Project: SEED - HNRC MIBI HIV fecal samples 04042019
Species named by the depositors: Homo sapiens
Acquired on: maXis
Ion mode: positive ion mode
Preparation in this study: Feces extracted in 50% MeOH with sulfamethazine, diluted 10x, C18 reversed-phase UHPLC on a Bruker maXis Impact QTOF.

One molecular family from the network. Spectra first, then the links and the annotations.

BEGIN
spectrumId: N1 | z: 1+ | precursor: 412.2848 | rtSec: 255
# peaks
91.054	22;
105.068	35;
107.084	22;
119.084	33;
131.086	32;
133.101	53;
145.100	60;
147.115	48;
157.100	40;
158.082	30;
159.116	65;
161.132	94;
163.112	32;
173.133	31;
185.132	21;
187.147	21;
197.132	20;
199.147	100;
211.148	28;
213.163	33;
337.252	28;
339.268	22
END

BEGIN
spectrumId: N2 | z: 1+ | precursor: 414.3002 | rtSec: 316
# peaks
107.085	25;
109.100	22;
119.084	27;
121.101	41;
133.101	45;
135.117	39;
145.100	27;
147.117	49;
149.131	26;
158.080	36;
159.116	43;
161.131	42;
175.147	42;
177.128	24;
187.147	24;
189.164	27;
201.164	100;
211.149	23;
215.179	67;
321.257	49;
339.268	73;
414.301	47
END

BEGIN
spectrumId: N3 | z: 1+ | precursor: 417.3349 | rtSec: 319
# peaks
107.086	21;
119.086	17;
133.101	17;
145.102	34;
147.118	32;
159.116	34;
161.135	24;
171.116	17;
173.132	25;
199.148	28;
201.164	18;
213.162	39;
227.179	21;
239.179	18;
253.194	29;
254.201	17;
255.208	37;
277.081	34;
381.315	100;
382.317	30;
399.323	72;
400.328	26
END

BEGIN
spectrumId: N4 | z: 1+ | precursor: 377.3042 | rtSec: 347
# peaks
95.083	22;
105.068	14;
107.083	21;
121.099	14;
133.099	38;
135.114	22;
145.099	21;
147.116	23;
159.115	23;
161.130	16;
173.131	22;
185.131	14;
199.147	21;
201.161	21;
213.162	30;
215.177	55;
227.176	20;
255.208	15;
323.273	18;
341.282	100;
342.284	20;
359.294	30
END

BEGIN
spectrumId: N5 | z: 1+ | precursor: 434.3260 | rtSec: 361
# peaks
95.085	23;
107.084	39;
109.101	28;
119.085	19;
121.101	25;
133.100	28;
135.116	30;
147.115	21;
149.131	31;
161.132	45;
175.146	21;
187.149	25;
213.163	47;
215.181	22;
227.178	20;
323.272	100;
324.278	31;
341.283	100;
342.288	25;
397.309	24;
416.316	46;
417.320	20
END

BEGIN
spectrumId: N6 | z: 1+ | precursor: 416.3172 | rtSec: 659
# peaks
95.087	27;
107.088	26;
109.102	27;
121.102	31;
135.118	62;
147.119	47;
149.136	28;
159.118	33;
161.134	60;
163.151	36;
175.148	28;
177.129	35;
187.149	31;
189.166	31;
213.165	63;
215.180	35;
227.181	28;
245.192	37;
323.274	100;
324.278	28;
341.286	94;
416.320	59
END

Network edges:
N5 = N4 +C2H3NO (57.022)
N5 = N6 +H2O (18.009)
N3 = N4 +C3H4 (40.031)
N6 = N2 +H2 (2.017)
N2 = N1 +H2 (2.015)

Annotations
N5: Level 3: C26H43NO4 | [M+H]+ | Glycolithocholic acid or isomer | C(=O)(O)CNC(=O)CCC(C)C1CCC2C3CCC4CC(O)CCC4(C)C3CCC12C
N4: Ion formula C24H41O3+; adduct and structure open. Likely class: Steroids and steroid derivatives.
N6: Ion formula C26H42NO3+; adduct and structure open. Confidence 1.00.
N3: Ion formula C27H45O3+; adduct and structure open.
N2: Ion formula C26H40NO3+; adduct and structure open. Possibly formed in the source. Confidence 1.00.
N1: Level 3: related to the [M+H-2H2O]+ ion of Glycoursodeoxycholic acid, CC(CCC(=O)NCC(=O)O)C1CCC2C3C(O)CC4CC(O)CCC4(C)C3CCC12C, with -H2 (-2.0157 Da). Ion formula C26H38NO3+. The link is tentative.
